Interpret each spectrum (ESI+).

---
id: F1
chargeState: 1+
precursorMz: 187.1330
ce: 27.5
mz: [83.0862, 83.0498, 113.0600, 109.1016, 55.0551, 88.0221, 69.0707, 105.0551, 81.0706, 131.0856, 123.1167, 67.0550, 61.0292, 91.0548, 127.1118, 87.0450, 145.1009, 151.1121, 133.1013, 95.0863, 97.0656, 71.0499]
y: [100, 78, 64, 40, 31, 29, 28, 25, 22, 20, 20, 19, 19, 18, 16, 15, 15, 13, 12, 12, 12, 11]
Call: Composition C10H19O3+; not identified further. Estimated probability 1.00.
Peak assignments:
m/z 151.1121 C10H15O+ (loss of 2 H2O)
m/z 133.1013 C10H13+ (loss of 3 H2O)
m/z 127.1118 C8H15O+ (loss of C2H4O2)
m/z 123.1167 C9H15+ (loss of CH2O2 + H2O)
m/z 113.0600 C6H9O2+ (loss of C4H10O)
m/z 109.1016 C8H13+ (loss of C2H6O3)
m/z 105.0551 C4H9O3+ (loss of C6H10)
m/z 97.0656 C6H9O+ (loss of C4H10O2)
m/z 95.0863 C7H11+ (loss of C3H8O3)
m/z 91.0548 C7H7+ (loss of C3H12O3)
m/z 87.0450 C4H7O2+ (loss of C6H12O)
m/z 83.0862 C6H11+ (loss of C4H8O3)
m/z 83.0498 C5H7O+ (loss of C5H12O2)
m/z 81.0706 C6H9+ (loss of C4H10O3)
m/z 71.0499 C4H7O+ (loss of C6H12O2)
m/z 69.0707 C5H9+ (loss of C5H10O3)
m/z 67.0550 C5H7+ (loss of C5H12O3)
m/z 61.0292 C2H5O2+ (loss of C8H14O)
m/z 55.0551 C4H7+ (loss of C6H12O3)

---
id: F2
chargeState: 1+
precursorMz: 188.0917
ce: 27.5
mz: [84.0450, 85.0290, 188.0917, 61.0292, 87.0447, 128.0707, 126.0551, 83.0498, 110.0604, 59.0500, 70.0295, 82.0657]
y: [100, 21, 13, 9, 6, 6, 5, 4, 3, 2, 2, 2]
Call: Composition C8H14NO4+; not identified further. Likely class: Organooxygen compounds. Estimated probability 1.00.
Peak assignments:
m/z 188.0917 precursor
m/z 128.0707 C6H10NO2+ (loss of C2H4O2)
m/z 126.0551 C6H8NO2+ (loss of C2H6O2)
m/z 87.0447 C4H7O2+ (loss of C4H7NO2)
m/z 85.0290 C4H5O2+ (loss of C4H9NO2)
m/z 84.0450 C4H6NO+ (loss of C4H8O3)
m/z 83.0498 C5H7O+ (loss of C3H7NO3)
m/z 61.0292 C2H5O2+ (loss of C6H9NO2)

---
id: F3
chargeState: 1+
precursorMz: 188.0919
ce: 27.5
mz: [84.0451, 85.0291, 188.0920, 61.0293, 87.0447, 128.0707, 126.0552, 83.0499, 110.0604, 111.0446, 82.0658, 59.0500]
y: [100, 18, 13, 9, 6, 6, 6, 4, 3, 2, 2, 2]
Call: Composition C8H14NO4+; not identified further. Likely class: Organooxygen compounds. Estimated probability 1.00.
Peak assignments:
m/z 188.0920 precursor
m/z 128.0707 C6H10NO2+ (loss of C2H4O2)
m/z 126.0552 C6H8NO2+ (loss of C2H6O2)
m/z 87.0447 C4H7O2+ (loss of C4H7NO2)
m/z 85.0291 C4H5O2+ (loss of C4H9NO2)
m/z 84.0451 C4H6NO+ (loss of C4H8O3)
m/z 61.0293 C2H5O2+ (loss of C6H9NO2)

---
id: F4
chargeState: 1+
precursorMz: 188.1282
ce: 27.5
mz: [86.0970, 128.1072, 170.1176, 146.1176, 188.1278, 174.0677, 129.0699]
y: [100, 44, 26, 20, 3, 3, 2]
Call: C9H18NO3+; most likely C9H17NO3 as [M+H]+. No structure assigned. Likely class: Carboxylic acids and derivatives. Estimated probability 0.98.
Peak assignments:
m/z 188.1278 precursor
m/z 170.1176 C9H16NO2+ (loss of H2O)
m/z 146.1176 C7H16NO2+ (loss of C2H2O)
m/z 128.1072 C7H14NO+ (loss of C2H4O2)
m/z 86.0970 C5H12N+ (loss of C4H6O3)

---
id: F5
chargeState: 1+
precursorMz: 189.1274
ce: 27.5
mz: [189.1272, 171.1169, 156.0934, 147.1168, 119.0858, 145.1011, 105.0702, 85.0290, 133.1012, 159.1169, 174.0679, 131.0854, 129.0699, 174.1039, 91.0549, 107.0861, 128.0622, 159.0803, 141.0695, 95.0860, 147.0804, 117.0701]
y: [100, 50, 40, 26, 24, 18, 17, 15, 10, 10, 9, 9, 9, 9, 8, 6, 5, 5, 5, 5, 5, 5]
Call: Composition C13H17O+; not identified further. Estimated probability 1.00.
Peak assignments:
m/z 189.1272 precursor
m/z 174.1039 C12H14O+•
m/z 171.1169 C13H15+ (loss of H2O)
m/z 159.1169 C12H15+ (loss of CH2O)
m/z 159.0803 C11H11O+ (loss of C2H6)
m/z 156.0934 C12H12+•
m/z 147.1168 C11H15+ (loss of C2H2O)
m/z 147.0804 C10H11O+ (loss of C3H6)
m/z 145.1011 C11H13+ (loss of C2H4O)
m/z 141.0695 C11H9+ (loss of C2H8O)
m/z 133.1012 C10H13+ (loss of C3H4O)
m/z 131.0854 C10H11+ (loss of C3H6O)
m/z 129.0699 C10H9+ (loss of C3H8O)
m/z 128.0622 C10H8+•
m/z 119.0858 C9H11+ (loss of C4H6O)
m/z 117.0701 C9H9+ (loss of C4H8O)
m/z 107.0861 C8H11+ (loss of C5H6O)
m/z 105.0702 C8H9+ (loss of C5H8O)
m/z 95.0860 C7H11+ (loss of C6H6O)
m/z 91.0549 C7H7+ (loss of C6H10O)

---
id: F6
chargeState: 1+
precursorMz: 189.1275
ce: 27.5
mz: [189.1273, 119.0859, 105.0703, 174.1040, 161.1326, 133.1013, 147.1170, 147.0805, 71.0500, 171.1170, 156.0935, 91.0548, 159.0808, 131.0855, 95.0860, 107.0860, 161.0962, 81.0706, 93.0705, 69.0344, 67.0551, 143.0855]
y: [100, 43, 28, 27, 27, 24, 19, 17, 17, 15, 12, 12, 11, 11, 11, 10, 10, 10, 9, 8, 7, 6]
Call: Composition C13H17O+; not identified further. Estimated probability 1.00.
Peak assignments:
m/z 189.1273 precursor
m/z 174.1040 C12H14O+•
m/z 171.1170 C13H15+ (loss of H2O)
m/z 161.1326 C12H17+ (loss of CO)
m/z 161.0962 C11H13O+ (loss of C2H4)
m/z 159.0808 C11H11O+ (loss of C2H6)
m/z 156.0935 C12H12+•
m/z 147.1170 C11H15+ (loss of C2H2O)
m/z 147.0805 C10H11O+ (loss of C3H6)
m/z 143.0855 C11H11+ (loss of C2H6O)
m/z 133.1013 C10H13+ (loss of C3H4O)
m/z 131.0855 C10H11+ (loss of C3H6O)
m/z 119.0859 C9H11+ (loss of C4H6O)
m/z 107.0860 C8H11+ (loss of C5H6O)
m/z 105.0703 C8H9+ (loss of C5H8O)
m/z 95.0860 C7H11+ (loss of C6H6O)
m/z 93.0705 C7H9+ (loss of C6H8O)
m/z 91.0548 C7H7+ (loss of C6H10O)
m/z 81.0706 C6H9+ (loss of C7H8O)
m/z 71.0500 C4H7O+ (loss of C9H10)
m/z 69.0344 C4H5O+ (loss of C9H12)
m/z 67.0551 C5H7+ (loss of C8H10O)

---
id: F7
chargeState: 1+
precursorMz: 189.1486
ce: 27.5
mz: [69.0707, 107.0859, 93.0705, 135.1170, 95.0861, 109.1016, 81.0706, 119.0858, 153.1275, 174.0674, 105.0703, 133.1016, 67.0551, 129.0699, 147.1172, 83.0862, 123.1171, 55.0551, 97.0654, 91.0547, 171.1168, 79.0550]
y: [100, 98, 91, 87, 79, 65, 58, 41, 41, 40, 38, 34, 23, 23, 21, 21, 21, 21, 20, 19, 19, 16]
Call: C10H21O3+; most likely C10H20O3 as [M+H]+. No structure assigned. Estimated probability 0.98.
Peak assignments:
m/z 153.1275 C10H17O+ (loss of 2 H2O)
m/z 135.1170 C10H15+ (loss of 3 H2O)
m/z 123.1171 C9H15+ (loss of CH6O3)
m/z 119.0858 C9H11+ (loss of CH10O3)
m/z 109.1016 C8H13+ (loss of C2H8O3)
m/z 107.0859 C8H11+ (loss of C2H10O3)
m/z 105.0703 C8H9+ (loss of C2H12O3)
m/z 97.0654 C6H9O+ (loss of C4H12O2)
m/z 95.0861 C7H11+ (loss of C3H10O3)
m/z 93.0705 C7H9+ (loss of C3H12O3)
m/z 91.0547 C7H7+ (loss of C3H14O3)
m/z 83.0862 C6H11+ (loss of C4H10O3)
m/z 81.0706 C6H9+ (loss of C4H12O3)
m/z 79.0550 C6H7+ (loss of C4H14O3)
m/z 69.0707 C5H9+ (loss of C5H12O3)
m/z 67.0551 C5H7+ (loss of C5H14O3)
m/z 55.0551 C4H7+ (loss of C6H14O3)

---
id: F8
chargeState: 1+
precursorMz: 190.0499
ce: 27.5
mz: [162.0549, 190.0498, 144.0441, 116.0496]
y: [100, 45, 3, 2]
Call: C10H8NO3+; most likely C10H7NO3 as [M+H]+. No structure assigned. Likely class: Quinolines and derivatives. Estimated probability 0.99.
Structure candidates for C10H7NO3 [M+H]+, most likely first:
Kynurenic acid, O=C(O)c1cc(=O)c2ccccc2[nH]1 (0.30)
8-hydroxy-2-quinolinecarboxylic acid, O=C(O)c1ccc2cccc(O)c2n1 (0.06)
not listed (0.64)
Peak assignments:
m/z 190.0498 precursor
m/z 162.0549 C9H8NO2+ (loss of CO)

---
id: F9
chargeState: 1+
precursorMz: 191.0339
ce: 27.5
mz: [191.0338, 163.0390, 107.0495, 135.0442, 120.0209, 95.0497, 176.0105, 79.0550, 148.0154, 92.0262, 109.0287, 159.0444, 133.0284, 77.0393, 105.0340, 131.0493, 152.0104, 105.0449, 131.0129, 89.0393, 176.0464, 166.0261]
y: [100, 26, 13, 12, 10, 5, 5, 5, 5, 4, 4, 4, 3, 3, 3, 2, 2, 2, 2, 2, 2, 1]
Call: Composition C10H7O4+; not identified further. Estimated probability 1.00.
Peak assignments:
m/z 191.0338 precursor
m/z 163.0390 C9H7O3+ (loss of CO)
m/z 135.0442 C8H7O2+ (loss of C2O2)
m/z 133.0284 C8H5O2+ (loss of C2H2O2)
m/z 120.0209 C7H4O2+•
m/z 109.0287 C6H5O2+ (loss of C4H2O2)
m/z 107.0495 C7H7O+ (loss of C3O3)
m/z 105.0340 C7H5O+ (loss of C3H2O3)
m/z 92.0262 C6H4O+•
m/z 89.0393 C7H5+ (loss of C3H2O4)
m/z 77.0393 C6H5+ (loss of C4H2O4)

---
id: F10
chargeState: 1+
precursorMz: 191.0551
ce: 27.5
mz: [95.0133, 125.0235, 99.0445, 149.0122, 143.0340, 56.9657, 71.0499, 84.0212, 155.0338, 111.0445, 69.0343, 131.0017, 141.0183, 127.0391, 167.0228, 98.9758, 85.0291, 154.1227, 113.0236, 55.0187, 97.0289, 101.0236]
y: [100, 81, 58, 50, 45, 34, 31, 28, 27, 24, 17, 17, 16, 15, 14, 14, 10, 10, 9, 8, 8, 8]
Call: C7H11O6+; most likely C7H10O6 as [M+H]+. No structure assigned. Estimated probability 0.95.
Peak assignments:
m/z 155.0338 C7H7O4+ (loss of 2 H2O)
m/z 143.0340 C6H7O4+ (loss of CH4O2)
m/z 141.0183 C6H5O4+ (loss of CH6O2)
m/z 127.0391 C6H7O3+ (loss of CH2O2 + H2O)
m/z 125.0235 C6H5O3+ (loss of CH6O3)
m/z 113.0236 C5H5O3+ (loss of C2H6O3)
m/z 111.0445 C6H7O2+ (loss of CH4O4)
m/z 101.0236 C4H5O3+ (loss of C3H6O3)
m/z 99.0445 C5H7O2+ (loss of C2H4O4)
m/z 97.0289 C5H5O2+ (loss of C2H6O4)
m/z 95.0133 C5H3O2+ (loss of C2H8O4)
m/z 85.0291 C4H5O2+ (loss of C3H6O4)
m/z 71.0499 C4H7O+ (loss of C3H4O5)
m/z 69.0343 C4H5O+ (loss of C3H6O5)
m/z 55.0187 C3H3O+ (loss of C4H8O5)

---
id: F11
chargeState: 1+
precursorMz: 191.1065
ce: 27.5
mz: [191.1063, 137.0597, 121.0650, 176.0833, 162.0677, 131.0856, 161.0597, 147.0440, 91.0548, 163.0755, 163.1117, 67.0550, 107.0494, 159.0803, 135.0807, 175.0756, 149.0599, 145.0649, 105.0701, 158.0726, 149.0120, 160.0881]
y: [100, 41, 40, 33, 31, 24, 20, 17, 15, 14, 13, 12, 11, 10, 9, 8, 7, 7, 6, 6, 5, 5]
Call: Composition C12H15O2+; not identified further. Estimated probability 1.00.
Peak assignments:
m/z 191.1063 precursor
m/z 176.0833 C11H12O2+•
m/z 175.0756 C11H11O2+ (loss of CH4)
m/z 163.1117 C11H15O+ (loss of CO)
m/z 163.0755 C10H11O2+ (loss of C2H4)
m/z 162.0677 C10H10O2+•
m/z 161.0597 C10H9O2+ (loss of C2H6)
m/z 160.0881 C11H12O+•
m/z 159.0803 C11H11O+ (loss of CH4O)
m/z 158.0726 C11H10O+•
m/z 149.0599 C9H9O2+ (loss of C3H6)
m/z 147.0440 C9H7O2+ (loss of C3H8)
m/z 145.0649 C10H9O+ (loss of C2H6O)
m/z 137.0597 C8H9O2+ (loss of C4H6)
m/z 135.0807 C9H11O+ (loss of C3H4O)
m/z 131.0856 C10H11+ (loss of C2H4O2)
m/z 121.0650 C8H9O+ (loss of C4H6O)
m/z 107.0494 C7H7O+ (loss of C5H8O)
m/z 105.0701 C8H9+ (loss of C4H6O2)
m/z 91.0548 C7H7+ (loss of C5H8O2)
m/z 67.0550 C5H7+ (loss of C7H8O2)

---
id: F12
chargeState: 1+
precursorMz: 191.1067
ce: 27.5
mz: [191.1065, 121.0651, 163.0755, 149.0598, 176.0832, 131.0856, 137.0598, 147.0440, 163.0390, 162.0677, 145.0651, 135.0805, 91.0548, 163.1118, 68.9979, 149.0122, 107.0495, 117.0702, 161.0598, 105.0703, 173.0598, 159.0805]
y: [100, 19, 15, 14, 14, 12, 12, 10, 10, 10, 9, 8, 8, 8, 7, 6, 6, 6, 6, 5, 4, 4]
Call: Composition C12H15O2+; not identified further. Estimated probability 1.00.
Peak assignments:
m/z 191.1065 precursor
m/z 176.0832 C11H12O2+•
m/z 163.1118 C11H15O+ (loss of CO)
m/z 163.0755 C10H11O2+ (loss of C2H4)
m/z 162.0677 C10H10O2+•
m/z 161.0598 C10H9O2+ (loss of C2H6)
m/z 159.0805 C11H11O+ (loss of CH4O)
m/z 149.0598 C9H9O2+ (loss of C3H6)
m/z 147.0440 C9H7O2+ (loss of C3H8)
m/z 145.0651 C10H9O+ (loss of C2H6O)
m/z 137.0598 C8H9O2+ (loss of C4H6)
m/z 135.0805 C9H11O+ (loss of C3H4O)
m/z 131.0856 C10H11+ (loss of C2H4O2)
m/z 121.0651 C8H9O+ (loss of C4H6O)
m/z 117.0702 C9H9+ (loss of C3H6O2)
m/z 107.0495 C7H7O+ (loss of C5H8O)
m/z 105.0703 C8H9+ (loss of C4H6O2)
m/z 91.0548 C7H7+ (loss of C5H8O2)
m/z 68.9979 C3HO2+ (loss of C9H14)

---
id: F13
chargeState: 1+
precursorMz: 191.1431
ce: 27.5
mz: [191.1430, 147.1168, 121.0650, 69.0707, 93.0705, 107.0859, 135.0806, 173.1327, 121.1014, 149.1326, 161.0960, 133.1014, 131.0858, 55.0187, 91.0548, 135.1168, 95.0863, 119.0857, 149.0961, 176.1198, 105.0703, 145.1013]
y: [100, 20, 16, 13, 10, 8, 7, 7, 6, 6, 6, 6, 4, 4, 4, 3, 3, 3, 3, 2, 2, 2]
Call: Composition C13H19O+; not identified further. Estimated probability 1.00.
Structure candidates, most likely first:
4-[(E)-but-2-enylidene]-3,5,5-trimethylcyclohex-2-en-1-one, CC=CC=C1C(C)=CC(=O)CC1(C)C as [M+H]+ (0.06)
4-Oxo-.beta.-isodamascol, C=C(C)C(O)C1=C(C)C(=O)CCC1(C)C as [M+H-H2O]+ (0.04)
CC12C=CC(=O)CC1C(C)(C)C(O)CC2 as [M+H-H2O]+ (0.03)
not listed (0.87)
Peak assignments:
m/z 191.1430 precursor
m/z 176.1198 C12H16O+•
m/z 173.1327 C13H17+ (loss of H2O)
m/z 161.0960 C11H13O+ (loss of C2H6)
m/z 149.1326 C11H17+ (loss of C2H2O)
m/z 149.0961 C10H13O+ (loss of C3H6)
m/z 147.1168 C11H15+ (loss of C2H4O)
m/z 145.1013 C11H13+ (loss of C2H6O)
m/z 135.1168 C10H15+ (loss of C3H4O)
m/z 135.0806 C9H11O+ (loss of C4H8)
m/z 133.1014 C10H13+ (loss of C3H6O)
m/z 131.0858 C10H11+ (loss of C3H8O)
m/z 121.1014 C9H13+ (loss of C4H6O)
m/z 121.0650 C8H9O+ (loss of C5H10)
m/z 119.0857 C9H11+ (loss of C4H8O)
m/z 107.0859 C8H11+ (loss of C5H8O)
m/z 105.0703 C8H9+ (loss of C5H10O)
m/z 95.0863 C7H11+ (loss of C6H8O)
m/z 93.0705 C7H9+ (loss of C6H10O)
m/z 91.0548 C7H7+ (loss of C6H12O)
m/z 69.0707 C5H9+ (loss of C8H10O)
m/z 55.0187 C3H3O+ (loss of C10H16)

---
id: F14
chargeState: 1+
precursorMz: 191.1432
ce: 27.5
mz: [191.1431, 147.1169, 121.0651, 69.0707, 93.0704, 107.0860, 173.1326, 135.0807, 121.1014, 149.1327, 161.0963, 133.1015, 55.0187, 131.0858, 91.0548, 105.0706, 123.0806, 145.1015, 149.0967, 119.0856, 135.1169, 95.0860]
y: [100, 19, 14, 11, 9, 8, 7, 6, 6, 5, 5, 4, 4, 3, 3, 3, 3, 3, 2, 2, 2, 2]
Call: Composition C13H19O+; not identified further. Estimated probability 1.00.
Structure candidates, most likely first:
4-[(E)-but-2-enylidene]-3,5,5-trimethylcyclohex-2-en-1-one, CC=CC=C1C(C)=CC(=O)CC1(C)C as [M+H]+ (0.06)
4-Oxo-.beta.-isodamascol, C=C(C)C(O)C1=C(C)C(=O)CCC1(C)C as [M+H-H2O]+ (0.04)
CC12C=CC(=O)CC1C(C)(C)C(O)CC2 as [M+H-H2O]+ (0.03)
not listed (0.87)
Peak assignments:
m/z 191.1431 precursor
m/z 173.1326 C13H17+ (loss of H2O)
m/z 161.0963 C11H13O+ (loss of C2H6)
m/z 149.1327 C11H17+ (loss of C2H2O)
m/z 149.0967 C10H13O+ (loss of C3H6)
m/z 147.1169 C11H15+ (loss of C2H4O)
m/z 145.1015 C11H13+ (loss of C2H6O)
m/z 135.1169 C10H15+ (loss of C3H4O)
m/z 135.0807 C9H11O+ (loss of C4H8)
m/z 133.1015 C10H13+ (loss of C3H6O)
m/z 131.0858 C10H11+ (loss of C3H8O)
m/z 123.0806 C8H11O+ (loss of C5H8)
m/z 121.1014 C9H13+ (loss of C4H6O)
m/z 121.0651 C8H9O+ (loss of C5H10)
m/z 119.0856 C9H11+ (loss of C4H8O)
m/z 107.0860 C8H11+ (loss of C5H8O)
m/z 105.0706 C8H9+ (loss of C5H10O)
m/z 95.0860 C7H11+ (loss of C6H8O)
m/z 93.0704 C7H9+ (loss of C6H10O)
m/z 91.0548 C7H7+ (loss of C6H12O)
m/z 69.0707 C5H9+ (loss of C8H10O)
m/z 55.0187 C3H3O+ (loss of C10H16)

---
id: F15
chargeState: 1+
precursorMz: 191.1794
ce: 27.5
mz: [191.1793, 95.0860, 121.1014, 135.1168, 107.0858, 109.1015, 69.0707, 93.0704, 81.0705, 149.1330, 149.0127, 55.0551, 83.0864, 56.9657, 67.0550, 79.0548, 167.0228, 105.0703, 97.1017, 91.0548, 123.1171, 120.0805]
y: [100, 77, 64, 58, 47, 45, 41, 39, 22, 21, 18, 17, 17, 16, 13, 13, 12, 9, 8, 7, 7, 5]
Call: Composition C14H23+; not identified further. Estimated probability 1.00.
Peak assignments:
m/z 191.1793 precursor
m/z 149.1330 C11H17+ (loss of C3H6)
m/z 135.1168 C10H15+ (loss of C4H8)
m/z 123.1171 C9H15+ (loss of C5H8)
m/z 121.1014 C9H13+ (loss of C5H10)
m/z 109.1015 C8H13+ (loss of C6H10)
m/z 107.0858 C8H11+ (loss of C6H12)
m/z 105.0703 C8H9+ (loss of C6H14)
m/z 97.1017 C7H13+ (loss of C7H10)
m/z 95.0860 C7H11+ (loss of C7H12)
m/z 93.0704 C7H9+ (loss of C7H14)
m/z 91.0548 C7H7+ (loss of C7H16)
m/z 83.0864 C6H11+ (loss of C8H12)
m/z 81.0705 C6H9+ (loss of C8H14)
m/z 79.0548 C6H7+ (loss of C8H16)
m/z 69.0707 C5H9+ (loss of C9H14)
m/z 67.0550 C5H7+ (loss of C9H16)
m/z 55.0551 C4H7+ (loss of C10H16)

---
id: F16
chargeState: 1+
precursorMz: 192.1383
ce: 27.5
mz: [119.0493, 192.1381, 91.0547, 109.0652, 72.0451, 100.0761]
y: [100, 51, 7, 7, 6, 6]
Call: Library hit: DEET; C12H17NO; [M+H]+; CCN(CC)C(=O)c1cccc(C)c1. Class: Benzenoids / Benzene and substituted derivatives.
Peak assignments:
m/z 192.1381 precursor
m/z 119.0493 C8H7O+ (loss of C4H11N)
m/z 109.0652 C7H9O+ (loss of C5H9N)
m/z 100.0761 C5H10NO+ (loss of C7H8)
m/z 91.0547 C7H7+ (loss of C5H11NO)
m/z 72.0451 C3H6NO+ (loss of C9H12)

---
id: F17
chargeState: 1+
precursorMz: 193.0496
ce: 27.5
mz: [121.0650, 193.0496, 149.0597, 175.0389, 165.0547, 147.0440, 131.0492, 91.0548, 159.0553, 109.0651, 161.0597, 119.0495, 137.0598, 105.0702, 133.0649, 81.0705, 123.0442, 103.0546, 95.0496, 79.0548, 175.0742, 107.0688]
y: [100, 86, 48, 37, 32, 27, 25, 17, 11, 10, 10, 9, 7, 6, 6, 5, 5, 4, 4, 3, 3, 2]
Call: Composition C10H9O4+; not identified further. Estimated probability 1.00.
Peak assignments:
m/z 193.0496 precursor
m/z 175.0389 C10H7O3+ (loss of H2O)
m/z 165.0547 C9H9O3+ (loss of CO)
m/z 149.0597 C9H9O2+ (loss of CO2)
m/z 147.0440 C9H7O2+ (loss of CH2O2)
m/z 137.0598 C8H9O2+ (loss of C2O2)
m/z 131.0492 C9H7O+ (loss of CH2O3)
m/z 123.0442 C7H7O2+ (loss of C3H2O2)
m/z 121.0650 C8H9O+ (loss of C2O3)
m/z 119.0495 C8H7O+ (loss of C2H2O3)
m/z 109.0651 C7H9O+ (loss of C3O3)
m/z 105.0702 C8H9+ (loss of C2O4)
m/z 103.0546 C8H7+ (loss of C2H2O4)
m/z 91.0548 C7H7+ (loss of C3H2O4)

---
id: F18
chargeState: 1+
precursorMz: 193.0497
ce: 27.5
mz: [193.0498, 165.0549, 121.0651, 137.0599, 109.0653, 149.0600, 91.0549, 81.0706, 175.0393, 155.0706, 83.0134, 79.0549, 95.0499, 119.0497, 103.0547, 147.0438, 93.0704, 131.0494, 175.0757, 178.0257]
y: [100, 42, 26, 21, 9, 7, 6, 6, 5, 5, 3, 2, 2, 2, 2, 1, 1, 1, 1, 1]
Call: C10H9O4+; most likely C10H8O4 as [M+H]+. No structure assigned. Estimated probability 0.93.
Structure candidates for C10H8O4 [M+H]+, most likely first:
4-Methyldaphnetin, Cc1cc(=O)oc2c(O)c(O)ccc12 (0.06)
4-Methylesculetin, Cc1cc(=O)oc2cc(O)c(O)cc12 (0.05)
not listed (0.89)
Peak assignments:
m/z 193.0498 precursor
m/z 175.0393 C10H7O3+ (loss of H2O)
m/z 165.0549 C9H9O3+ (loss of CO)
m/z 149.0600 C9H9O2+ (loss of CO2)
m/z 137.0599 C8H9O2+ (loss of C2O2)
m/z 121.0651 C8H9O+ (loss of C2O3)
m/z 119.0497 C8H7O+ (loss of C2H2O3)
m/z 109.0653 C7H9O+ (loss of C3O3)
m/z 103.0547 C8H7+ (loss of C2H2O4)
m/z 95.0499 C6H7O+ (loss of C4H2O3)
m/z 91.0549 C7H7+ (loss of C3H2O4)
m/z 83.0134 C4H3O2+ (loss of C6H6O2)
m/z 79.0549 C6H7+ (loss of C4H2O4)

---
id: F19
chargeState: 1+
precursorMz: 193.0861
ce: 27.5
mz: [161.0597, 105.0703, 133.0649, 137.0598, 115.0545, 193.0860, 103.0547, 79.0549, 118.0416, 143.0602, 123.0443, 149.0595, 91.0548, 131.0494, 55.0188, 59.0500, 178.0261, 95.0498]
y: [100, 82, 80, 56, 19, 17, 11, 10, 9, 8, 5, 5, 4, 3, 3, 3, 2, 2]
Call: Composition C11H13O3+; not identified further. Likely class: Phenols. Estimated probability 1.00.
Peak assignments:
m/z 193.0860 precursor
m/z 161.0597 C10H9O2+ (loss of CH4O)
m/z 149.0595 C9H9O2+ (loss of C2H4O)
m/z 137.0598 C8H9O2+ (loss of C3H4O)
m/z 133.0649 C9H9O+ (loss of C2H4O2)
m/z 123.0443 C7H7O2+ (loss of C4H6O)
m/z 115.0545 C9H7+ (loss of C2H6O3)
m/z 105.0703 C8H9+ (loss of C3H4O3)
m/z 103.0547 C8H7+ (loss of C3H6O3)
m/z 91.0548 C7H7+ (loss of C4H6O3)
m/z 79.0549 C6H7+ (loss of C5H6O3)

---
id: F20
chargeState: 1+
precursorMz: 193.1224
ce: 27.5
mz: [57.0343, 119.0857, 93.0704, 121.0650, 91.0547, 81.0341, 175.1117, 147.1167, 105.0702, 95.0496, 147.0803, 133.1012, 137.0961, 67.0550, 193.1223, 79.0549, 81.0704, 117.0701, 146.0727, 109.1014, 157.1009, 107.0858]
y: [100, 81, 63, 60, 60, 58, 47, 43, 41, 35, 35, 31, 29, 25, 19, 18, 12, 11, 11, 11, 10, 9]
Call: Composition C12H17O2+; not identified further. Estimated probability 1.00.
Structure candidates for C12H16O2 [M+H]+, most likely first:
CCC(=O)C=CC=CC=CC(=O)CC (in silico) (0.11)
not listed (0.89)
Peak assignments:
m/z 193.1223 precursor
m/z 175.1117 C12H15O+ (loss of H2O)
m/z 157.1009 C12H13+ (loss of 2 H2O)
m/z 147.1167 C11H15+ (loss of CH2O2)
m/z 147.0803 C10H11O+ (loss of C2H6O)
m/z 146.0727 C10H10O+•
m/z 137.0961 C9H13O+ (loss of C3H4O)
m/z 133.1012 C10H13+ (loss of C2H4O2)
m/z 121.0650 C8H9O+ (loss of C4H8O)
m/z 119.0857 C9H11+ (loss of C3H6O2)
m/z 117.0701 C9H9+ (loss of C3H8O2)
m/z 109.1014 C8H13+ (loss of C4H4O2)
m/z 107.0858 C8H11+ (loss of C4H6O2)
m/z 105.0702 C8H9+ (loss of C4H8O2)
m/z 95.0496 C6H7O+ (loss of C6H10O)
m/z 93.0704 C7H9+ (loss of C5H8O2)
m/z 91.0547 C7H7+ (loss of C5H10O2)
m/z 81.0704 C6H9+ (loss of C6H8O2)
m/z 81.0341 C5H5O+ (loss of C7H12O)
m/z 79.0549 C6H7+ (loss of C6H10O2)
m/z 67.0550 C5H7+ (loss of C7H10O2)
m/z 57.0343 C3H5O+ (loss of C9H12O)

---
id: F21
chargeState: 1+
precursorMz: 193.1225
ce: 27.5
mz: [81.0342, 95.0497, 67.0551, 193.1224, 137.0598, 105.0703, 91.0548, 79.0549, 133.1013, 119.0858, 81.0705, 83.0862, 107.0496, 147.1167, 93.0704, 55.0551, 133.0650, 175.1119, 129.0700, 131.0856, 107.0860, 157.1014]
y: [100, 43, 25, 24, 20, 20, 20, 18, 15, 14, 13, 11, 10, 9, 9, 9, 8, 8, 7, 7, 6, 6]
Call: Composition C12H17O2+; not identified further. Estimated probability 1.00.
Peak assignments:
m/z 193.1224 precursor
m/z 175.1119 C12H15O+ (loss of H2O)
m/z 157.1014 C12H13+ (loss of 2 H2O)
m/z 147.1167 C11H15+ (loss of CH2O2)
m/z 137.0598 C8H9O2+ (loss of C4H8)
m/z 133.1013 C10H13+ (loss of C2H4O2)
m/z 133.0650 C9H9O+ (loss of C3H8O)
m/z 131.0856 C10H11+ (loss of C2H6O2)
m/z 129.0700 C10H9+ (loss of C2H8O2)
m/z 119.0858 C9H11+ (loss of C3H6O2)
m/z 107.0860 C8H11+ (loss of C4H6O2)
m/z 107.0496 C7H7O+ (loss of C5H10O)
m/z 105.0703 C8H9+ (loss of C4H8O2)
m/z 95.0497 C6H7O+ (loss of C6H10O)
m/z 93.0704 C7H9+ (loss of C5H8O2)
m/z 91.0548 C7H7+ (loss of C5H10O2)
m/z 83.0862 C6H11+ (loss of C6H6O2)
m/z 81.0705 C6H9+ (loss of C6H8O2)
m/z 81.0342 C5H5O+ (loss of C7H12O)
m/z 79.0549 C6H7+ (loss of C6H10O2)
m/z 67.0551 C5H7+ (loss of C7H10O2)
m/z 55.0551 C4H7+ (loss of C8H10O2)

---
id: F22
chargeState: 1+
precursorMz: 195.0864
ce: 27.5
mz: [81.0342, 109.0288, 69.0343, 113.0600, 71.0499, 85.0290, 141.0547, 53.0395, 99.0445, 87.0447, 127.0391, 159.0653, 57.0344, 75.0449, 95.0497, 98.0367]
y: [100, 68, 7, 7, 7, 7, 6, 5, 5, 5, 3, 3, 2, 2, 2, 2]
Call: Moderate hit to Quebrachitol, COC1C(O)C(O)C(O)C(O)C1O; C7H14O6 as [M+H]+. The formula is firmer than the structure. (Organic oxygen compounds / Organooxygen compounds).
Peak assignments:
m/z 127.0391 C6H7O3+ (loss of CH8O3)
m/z 113.0600 C6H9O2+ (loss of CH6O4)
m/z 109.0288 C6H5O2+ (loss of CH10O4)
m/z 99.0445 C5H7O2+ (loss of C2H8O4)
m/z 85.0290 C4H5O2+ (loss of C3H10O4)
m/z 81.0342 C5H5O+ (loss of C2H10O5)
m/z 71.0499 C4H7O+ (loss of C3H8O5)
m/z 69.0343 C4H5O+ (loss of C3H10O5)
m/z 53.0395 C4H5+ (loss of C3H10O6)

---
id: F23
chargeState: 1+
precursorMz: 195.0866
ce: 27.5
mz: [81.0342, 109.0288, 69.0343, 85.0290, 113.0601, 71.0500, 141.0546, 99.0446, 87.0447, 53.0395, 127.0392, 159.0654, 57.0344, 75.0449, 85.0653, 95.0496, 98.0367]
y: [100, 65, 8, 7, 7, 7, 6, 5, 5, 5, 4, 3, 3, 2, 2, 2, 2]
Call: C7H15O6+; most likely C7H14O6 as [M+H]+. No structure assigned. Estimated probability 0.94.
Structure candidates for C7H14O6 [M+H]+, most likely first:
Quebrachitol, COC1C(O)C(O)C(O)C(O)C1O (0.40)
not listed (0.60)
Peak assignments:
m/z 141.0546 C7H9O3+ (loss of 3 H2O)
m/z 113.0601 C6H9O2+ (loss of CH6O4)
m/z 109.0288 C6H5O2+ (loss of CH10O4)
m/z 99.0446 C5H7O2+ (loss of C2H8O4)
m/z 87.0447 C4H7O2+ (loss of C3H8O4)
m/z 85.0290 C4H5O2+ (loss of C3H10O4)
m/z 81.0342 C5H5O+ (loss of C2H10O5)
m/z 71.0500 C4H7O+ (loss of C3H8O5)
m/z 69.0343 C4H5O+ (loss of C3H10O5)
m/z 53.0395 C4H5+ (loss of C3H10O6)

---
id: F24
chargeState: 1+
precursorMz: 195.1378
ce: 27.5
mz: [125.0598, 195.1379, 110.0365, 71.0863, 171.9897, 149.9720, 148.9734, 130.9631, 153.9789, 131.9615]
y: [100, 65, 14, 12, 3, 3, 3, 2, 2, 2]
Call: C12H19O2+; most likely C12H18O2 as [M+H]+. No structure assigned. Estimated probability 0.99.
Peak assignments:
m/z 195.1379 precursor
m/z 125.0598 C7H9O2+ (loss of C5H10)
m/z 110.0365 C6H6O2+•
m/z 71.0863 C5H11+ (loss of C7H8O2)

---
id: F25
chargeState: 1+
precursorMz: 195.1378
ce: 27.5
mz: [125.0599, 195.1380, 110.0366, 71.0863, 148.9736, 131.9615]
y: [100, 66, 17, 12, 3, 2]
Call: C12H19O2+; most likely C12H18O2 as [M+H]+. No structure assigned. Estimated probability 0.99.
Peak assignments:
m/z 195.1380 precursor
m/z 125.0599 C7H9O2+ (loss of C5H10)
m/z 110.0366 C6H6O2+•
m/z 71.0863 C5H11+ (loss of C7H8O2)

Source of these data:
Species named by the depositors: Ardisia japonica
MS platform: Q Exactive
Dataset: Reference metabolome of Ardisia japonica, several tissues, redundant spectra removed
